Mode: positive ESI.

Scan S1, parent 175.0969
173.012	9
159.076	32
157.086	53	C8H13O3+ (H2O lost)
151.940	16
146.962	9
140.081	12
139.075	99	C8H11O2+ (2 H2O lost)
132.958	8
129.091	29	C7H13O2+ (CH2O2 lost)
129.055	30	C6H9O3+ (C2H6O lost)
128.953	11
128.107	9
127.075	15	C7H11O2+ (CH4O2 lost)
116.080	10
116.072	24
115.076	100	C6H11O2+ (C2H4O2 lost)
113.071	18
113.060	9	C6H9O2+ (C2H6O2 lost)
111.081	78	C7H11O+ (CH2O2 + H2O lost)
101.060	30	C5H9O2+ (C3H6O2 lost)
99.044	20	C5H7O2+ (C3H8O2 lost)
97.065	89	C6H9O+ (C2H6O3 lost)
97.029	8	C5H5O2+ (C3H10O2 lost)
93.071	18
87.045	20	C4H7O2+ (C4H8O2 lost)
85.029	7	C4H5O2+ (C4H10O2 lost)
83.086	20	C6H11+ (C2H4O4 lost)
83.050	11	C5H7O+ (C3H8O3 lost)
Call: Composition C8H15O4+; not identified further. Estimated probability 1.00. Elutes at 0.6 min.

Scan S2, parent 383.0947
383.095	100	C15H20NaO10+ precursor
252.077	6
252.053	1
243.057	1
240.981	1
225.112	1	C12H17O4+ (C3H3NaO6 lost)
225.075	1
225.041	4
223.042	4	C5H12NaO8+ (C10H8O2 lost)
222.047	1
221.042	14	C9H10NaO5+ (C6H10O5 lost)
217.077	3
199.066	1
187.097	1	C9H15O4+ (C6H5NaO6 lost)
186.047	1
185.042	17	C6H10NaO5+ (C9H10O5 lost)
184.075	3
183.099	6	C8H16NaO3+ (C7H4O7 lost)
181.052	2
175.800	1
145.051	2
143.108	3
127.041	4
125.098	4
123.045	1
104.108	2
103.040	2	C4H7O3+
85.030	3
Call: C15H20NaO10+; most likely C15H20O10 as [M+Na]+. No structure assigned. Estimated probability 0.92. Elutes at 1.0 min.
Possible structures for C15H20O10 [M+Na]+ (probability): Benzoic acid + 1O, 2MeO, O-Hex, COc1cc(C(=O)OC2OC(CO)C(O)C(O)C2O)cc(OC)c1O (10%); Glucosyringic acid, COc1cc(C(=O)O)cc(OC)c1OC1OC(CO)C(O)C(O)C1O (7%); other (83%)

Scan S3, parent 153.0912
153.091	10	C9H13O2+ precursor
137.060	3
137.023	17
135.080	4	C9H11O+ (H2O lost)
131.974	8
130.982	6
127.076	3
125.060	8	C7H9O2+ (C2H4 lost)
113.964	18
111.081	25	C7H11O+ (C2H2O lost)
111.044	14	C6H7O2+ (C3H6 lost)
109.102	4	C8H13+ (CO2 lost)
109.065	17	C7H9O+ (C2H4O lost)
107.086	5	C8H11+ (CH2O2 lost)
107.049	11	C7H7O+ (C2H6O lost)
99.044	11	C5H7O2+ (C4H6 lost)
97.065	15	C6H9O+ (C3H4O lost)
96.053	6
95.086	7	C7H11+ (C2H2O2 lost)
95.050	100	C6H7O+ (C3H6O lost)
93.070	10	C7H9+ (C2H4O2 lost)
91.055	3
90.948	4
85.065	4	C5H9O+ (C4H4O lost)
85.029	3
83.050	5	C5H7O+ (C4H6O lost)
81.070	8	C6H9+ (C3H4O2 lost)
79.055	7	C6H7+ (C3H6O2 lost)
Call: Composition C9H13O2+; not identified further. Estimated probability 1.00. Elutes at 0.7 min.

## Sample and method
Source given for the study: environmental samples
Mass spectrometer: Q-Exactive
Preparation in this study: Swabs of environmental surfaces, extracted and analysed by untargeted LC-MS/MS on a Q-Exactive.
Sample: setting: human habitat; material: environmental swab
Dataset: MS Human Habitat Group 2
